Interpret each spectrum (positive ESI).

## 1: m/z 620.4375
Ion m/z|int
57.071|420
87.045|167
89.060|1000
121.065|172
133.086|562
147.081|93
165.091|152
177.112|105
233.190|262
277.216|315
Fragment formulas: 133.086 C6H13O3+, 89.060 C4H9O2+, 57.071 C4H9+. C32H62NO10+; most likely C32H58O10 as [M+NH4]+. No structure assigned. Elutes at 169 s. CE 30.
Chance of each structure for C32H58O10 [M+NH4]+: Igepal CA, CC(C)(C)CC(C)(C)c1ccc(OCCOCCOCCOCCOCCOCCOCCOCCOCCO)cc1 0.48 | CCCCCCCCc1ccc(OCCOCCOCCOCCOCCOCCOCCOCCOCCO)cc1 0.10 | none of these 0.42

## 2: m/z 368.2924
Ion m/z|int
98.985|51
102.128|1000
No annotation. Elutes at 170 s. CE 30.

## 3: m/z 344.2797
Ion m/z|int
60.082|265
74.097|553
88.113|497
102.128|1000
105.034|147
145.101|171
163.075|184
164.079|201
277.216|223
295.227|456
Peaks explained: 295.227 C18H31O3+, 277.216 C18H29O2+, 163.075 C10H11O2+. Ion formula C19H38NO4+; adduct and structure open. Likely class: Fatty Acyls. Elutes at 170 s. CE 30.

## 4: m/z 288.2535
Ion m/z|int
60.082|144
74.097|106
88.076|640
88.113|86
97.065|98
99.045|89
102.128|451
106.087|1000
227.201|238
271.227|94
Fragment formulas: 271.227 C16H31O3+, 227.201 C14H27O2+, 99.045 C5H7O2+, 97.065 C6H9O+. Ion formula C16H34NO3+; adduct and structure open. Elutes at 172 s. CE 30.

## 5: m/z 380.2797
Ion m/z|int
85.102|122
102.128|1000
Fragment formulas: 102.128 C6H16N+, 85.102 C6H13+. Tentative composition C22H38NO4+. Elutes at 172 s. CE 30.

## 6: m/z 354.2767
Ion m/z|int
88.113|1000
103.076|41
No confident match or formula. Elutes at 172 s. CE 30.

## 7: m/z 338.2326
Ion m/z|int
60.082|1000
No annotation. Elutes at 172 s. CE 30.

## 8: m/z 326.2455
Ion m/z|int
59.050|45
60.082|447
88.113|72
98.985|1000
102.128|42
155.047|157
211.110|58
Unknown. Elutes at 173 s. CE 30.

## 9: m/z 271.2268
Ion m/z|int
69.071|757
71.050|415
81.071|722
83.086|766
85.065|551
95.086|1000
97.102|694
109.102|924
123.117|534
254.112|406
Main product ions: 109.102 C8H13+, 95.086 C7H11+, 83.086 C6H11+, 69.071 C5H9+. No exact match. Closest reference: FA 18:2;O ([M+H]+ 297.2424), shifted by -26.0157 (-C2H2). Likely C16H30O3, observed as [M+H]+. Suggests C2H2 fewer. The scaffold is a hypothesis. Elutes at 173 s. CE 30.

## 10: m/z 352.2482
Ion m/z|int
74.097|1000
Ion formula C20H34NO4+; adduct and structure open. Elutes at 175 s. CE 30.
Chance of each structure for C20H33NO4 [M+H]+: CCCOc1cc(O)ccc1C(=O)OCC(C(C)CC)N(CC)CC 0.12 | none of these 0.88

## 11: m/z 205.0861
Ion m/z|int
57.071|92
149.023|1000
Main product ions: 149.023 C8H5O3+, 57.071 C4H9+. Ion formula C12H13O3+; adduct and structure open. Possibly formed in the source. Elutes at 175 s. CE 30.

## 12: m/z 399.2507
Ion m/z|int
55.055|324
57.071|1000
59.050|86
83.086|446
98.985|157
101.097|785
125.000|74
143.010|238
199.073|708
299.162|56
C18H39O7P, seen as [M+H]+. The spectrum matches Tri(butoxyethyl)phosphate, CCCCOCCOP(=O)(OCCOCCCC)OCCOCCCC (MSI level 2). Compound class: Organic acids and derivatives / Organic phosphoric acids and derivatives. Elutes at 175 s. CE 30.

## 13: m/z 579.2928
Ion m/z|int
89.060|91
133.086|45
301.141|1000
Ion formula C32H44NaO8+; adduct and structure open. Elutes at 177 s. CE 30.

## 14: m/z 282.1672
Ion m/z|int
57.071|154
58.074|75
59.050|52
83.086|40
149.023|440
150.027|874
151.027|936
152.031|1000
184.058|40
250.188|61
No annotation. Elutes at 177 s. CE 30.

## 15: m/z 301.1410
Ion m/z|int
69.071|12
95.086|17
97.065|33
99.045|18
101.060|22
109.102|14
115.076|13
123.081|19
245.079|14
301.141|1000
Fragments: 101.060 C5H9O2+, 97.065 C6H9O+. C16H22NaO4+; most likely C16H22O4 as [M+Na]+. No structure assigned. Elutes at 177 s. CE 30.
Chance of each structure for C16H22O4 [M+Na]+: Dibutyl phthalate, CCCCOC(=O)c1ccccc1C(=O)OCCCC 0.30 | Dibutyl terephthalate, CCCCOC(=O)c1ccc(C(=O)OCCCC)cc1 0.11 | Diisobutyl phthalate, CC(C)COC(=O)c1ccccc1C(=O)OCC(C)C 0.06 | none of these 0.53

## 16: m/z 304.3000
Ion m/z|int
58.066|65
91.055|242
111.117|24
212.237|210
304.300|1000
Peaks explained: 212.237 C14H30N+, 111.117 C8H15+, 91.055 C7H7+, 58.066 C3H8N+. [M]+ of C21H38N: Benzododecinium, CCCCCCCCCCCC[N+](C)(C)Cc1ccccc1, or an isomer much like it. Likely class: Benzene and substituted derivatives. Elutes at 180 s. CE 30.
Chance of each structure for C21H38N [M]+: Benzododecinium, CCCCCCCCCCCC[N+](C)(C)Cc1ccccc1 0.47 | none of these 0.53

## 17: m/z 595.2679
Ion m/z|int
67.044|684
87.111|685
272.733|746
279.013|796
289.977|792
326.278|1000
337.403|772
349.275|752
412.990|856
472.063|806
Unknown. Elutes at 180 s. CE 30.

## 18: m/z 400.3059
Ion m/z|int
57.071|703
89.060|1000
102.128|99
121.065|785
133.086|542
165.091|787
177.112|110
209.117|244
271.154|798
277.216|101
Peaks explained: 271.154 C14H23O5+, 165.091 C10H13O2+. Ion formula C22H42NO5+; adduct and structure open. Likely class: Benzene and substituted derivatives. Elutes at 184 s. CE 30.

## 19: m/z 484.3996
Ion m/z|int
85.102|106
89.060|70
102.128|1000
Main product ions: 102.128 C6H16N+, 85.102 C6H13+. Formula C28H53NO5 ([M+H]+), rings plus double bonds: 3. No structure assigned. Elutes at 187 s. CE 30.

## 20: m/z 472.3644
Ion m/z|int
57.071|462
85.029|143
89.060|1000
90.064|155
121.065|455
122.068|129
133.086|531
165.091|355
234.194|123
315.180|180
Assigned ions: 165.091 C10H13O2+, 121.065 C8H9O+, 57.071 C4H9+. C26H50NO6+; most likely C26H46O6 as [M+NH4]+. No structure assigned. Likely class: Benzene and substituted derivatives. Elutes at 187 s. CE 30.
Chance of each structure for C26H46O6 [M+NH4]+: CCOCCOCCOCCOCCOCCOc1ccc(C(C)(C)CC(C)(C)C)cc1 0.50 | none of these 0.50

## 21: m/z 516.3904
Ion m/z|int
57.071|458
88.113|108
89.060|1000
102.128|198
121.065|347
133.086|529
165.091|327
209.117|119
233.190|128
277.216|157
Fragment formulas: 121.065 C8H9O+, 57.071 C4H9+. C28H54NO7+; most likely C28H50O7 as [M+NH4]+. No structure assigned. Likely class: Benzene and substituted derivatives. Elutes at 188 s. CE 30.
Chance of each structure for C28H50O7 [M+NH4]+: CCOCCOCCOCCOCCOCCOCCOc1ccc(C(C)(C)CC(C)(C)C)cc1 (in silico) 0.16 | none of these 0.84

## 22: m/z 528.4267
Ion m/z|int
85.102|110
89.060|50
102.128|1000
Precursor ion composition C30H58NO6+; no structure assigned. Elutes at 190 s. CE 30.

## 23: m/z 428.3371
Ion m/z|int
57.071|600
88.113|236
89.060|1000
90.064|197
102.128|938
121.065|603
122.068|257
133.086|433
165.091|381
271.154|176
Peaks explained: 271.154 C14H23O5+, 165.091 C10H13O2+, 121.065 C8H9O+, 57.071 C4H9+. Ion formula C24H46NO5+; adduct and structure open. Likely class: Benzene and substituted derivatives. Elutes at 190 s. CE 30.

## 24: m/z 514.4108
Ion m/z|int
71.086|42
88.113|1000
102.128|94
Fragment formulas: 102.128 C6H16N+, 88.113 C5H14N+. The ion is best explained as C29H56NO6+. Elutes at 190 s. CE 30.

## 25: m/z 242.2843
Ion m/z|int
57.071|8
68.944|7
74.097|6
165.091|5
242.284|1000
Ion formula C16H36N+; adduct and structure open. Likely class: Organonitrogen compounds. Elutes at 194 s. CE 30.

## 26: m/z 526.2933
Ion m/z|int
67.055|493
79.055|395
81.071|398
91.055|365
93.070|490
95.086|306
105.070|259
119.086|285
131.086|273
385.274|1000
LPE 22:6, C27H44NO7P, [M+H]+; lysophosphatidylethanolamine by its class-specific fragments. The chain is known only by its carbons and double bonds. Elutes at 194 s. CE 30.

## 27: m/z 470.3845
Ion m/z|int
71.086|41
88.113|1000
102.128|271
Fragments: 102.128 C6H16N+, 88.113 C5H14N+, 71.086 C5H11+. Level 4: C27H51NO5 | [M+H]+. Elutes at 195 s. CE 30.

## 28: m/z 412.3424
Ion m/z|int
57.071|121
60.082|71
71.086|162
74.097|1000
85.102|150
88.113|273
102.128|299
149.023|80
Main product ions: 102.128 C6H16N+, 88.113 C5H14N+, 85.102 C6H13+, 74.097 C4H12N+, 71.086 C5H11+, 57.071 C4H9+. Ion formula C24H46NO4+; adduct and structure open. Elutes at 195 s. CE 30.

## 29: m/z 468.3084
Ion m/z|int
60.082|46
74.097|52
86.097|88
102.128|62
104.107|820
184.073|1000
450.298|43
Fragment formulas: 184.073 C5H15NO4P+, 104.107 C5H14NO+, 102.128 C6H16N+, 86.097 C5H12N+. Level 3: LPC 14:0 | C22H46NO7P | [M+H]+. Elutes at 197 s. CE 30.

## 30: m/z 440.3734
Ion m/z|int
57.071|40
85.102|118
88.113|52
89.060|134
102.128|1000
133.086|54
Peaks explained: 102.128 C6H16N+, 88.113 C5H14N+, 85.102 C6H13+, 57.071 C4H9+. Tentative composition C26H50NO4+. Elutes at 197 s. CE 30.

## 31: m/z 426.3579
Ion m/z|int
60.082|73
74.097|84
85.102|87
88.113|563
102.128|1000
Level 4: C25H48NO4+. Elutes at 200 s. CE 30.

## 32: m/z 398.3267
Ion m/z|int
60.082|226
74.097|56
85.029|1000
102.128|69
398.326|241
Fragment formulas: 102.128 C6H16N+, 85.029 C4H5O2+, 74.097 C4H12N+, 60.082 C3H10N+. Fragments are those of a acylcarnitine. Mass fits CAR 16:1, C23H43NO4, as [M+H]+. Elutes at 200 s. CE 30.

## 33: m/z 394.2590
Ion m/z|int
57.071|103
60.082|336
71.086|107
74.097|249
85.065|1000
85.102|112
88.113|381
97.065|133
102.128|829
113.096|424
Main product ions: 113.096 C7H13O+, 97.065 C6H9O+, 85.102 C6H13+, 85.065 C5H9O+, 71.086 C5H11+, 57.071 C4H9+. Ion formula C22H36NO5+; adduct and structure open. Elutes at 203 s. CE 30.

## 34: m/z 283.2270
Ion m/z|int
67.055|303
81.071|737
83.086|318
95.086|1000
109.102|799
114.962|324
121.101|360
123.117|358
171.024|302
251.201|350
Fragments: 109.102 C8H13+, 95.086 C7H11+, 81.071 C6H9+. Ion formula C17H31O3+; adduct and structure open. Elutes at 204 s. CE 30.

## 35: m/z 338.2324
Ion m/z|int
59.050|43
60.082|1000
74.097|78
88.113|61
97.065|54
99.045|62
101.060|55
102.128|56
Fragments: 102.128 C6H16N+, 101.060 C5H9O2+, 99.045 C5H7O2+, 88.113 C5H14N+, 74.097 C4H12N+, 60.082 C3H10N+. Tentative composition C19H32NO4+. Elutes at 206 s. CE 30.

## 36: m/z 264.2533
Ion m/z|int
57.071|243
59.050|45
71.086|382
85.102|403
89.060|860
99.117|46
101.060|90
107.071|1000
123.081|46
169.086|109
Main product ions: 107.071 C4H11O3+, 85.102 C6H13+, 71.086 C5H11+, 57.071 C4H9+. C14H34NO3+; most likely C14H30O3 as [M+NH4]+. No structure assigned. Elutes at 208 s. CE 30.
Chance of each structure for C14H30O3 [M+NH4]+: 2-(2-decoxyethoxy)ethanol, CCCCCCCCCCOCCOCCO 0.24 | 2-[2-(8-methylnonoxy)ethoxy]ethanol, CC(C)CCCCCCCOCCOCCO 0.08 | 2-[2-(7-methylnonoxy)ethoxy]ethanol, CCC(C)CCCCCCOCCOCCO 0.04 | none of these 0.64

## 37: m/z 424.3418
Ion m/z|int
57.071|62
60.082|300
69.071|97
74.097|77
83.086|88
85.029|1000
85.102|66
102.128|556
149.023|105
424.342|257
Fragments: 149.023 C8H5O3+, 102.128 C6H16N+, 85.029 C4H5O2+, 60.082 C3H10N+. Ion formula C25H46NO4+; adduct and structure open. Likely class: Fatty Acyls. Elutes at 209 s. CE 30.

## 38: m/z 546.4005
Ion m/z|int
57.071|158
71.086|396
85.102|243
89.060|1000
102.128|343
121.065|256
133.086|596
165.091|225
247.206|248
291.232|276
Peaks explained: 291.232 C19H31O2+, 71.086 C5H11+. Ion formula C29H56NO8+; adduct and structure open. Likely class: Phenol ethers. Elutes at 216 s. CE 30.

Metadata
Organism: Homo sapiens
Acquired on: Thermo Q Exactive Orbitrap
Extract: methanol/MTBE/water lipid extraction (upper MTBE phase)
Material: pancreatic cancer cells
Strain: MiaPaCa-2
Sample: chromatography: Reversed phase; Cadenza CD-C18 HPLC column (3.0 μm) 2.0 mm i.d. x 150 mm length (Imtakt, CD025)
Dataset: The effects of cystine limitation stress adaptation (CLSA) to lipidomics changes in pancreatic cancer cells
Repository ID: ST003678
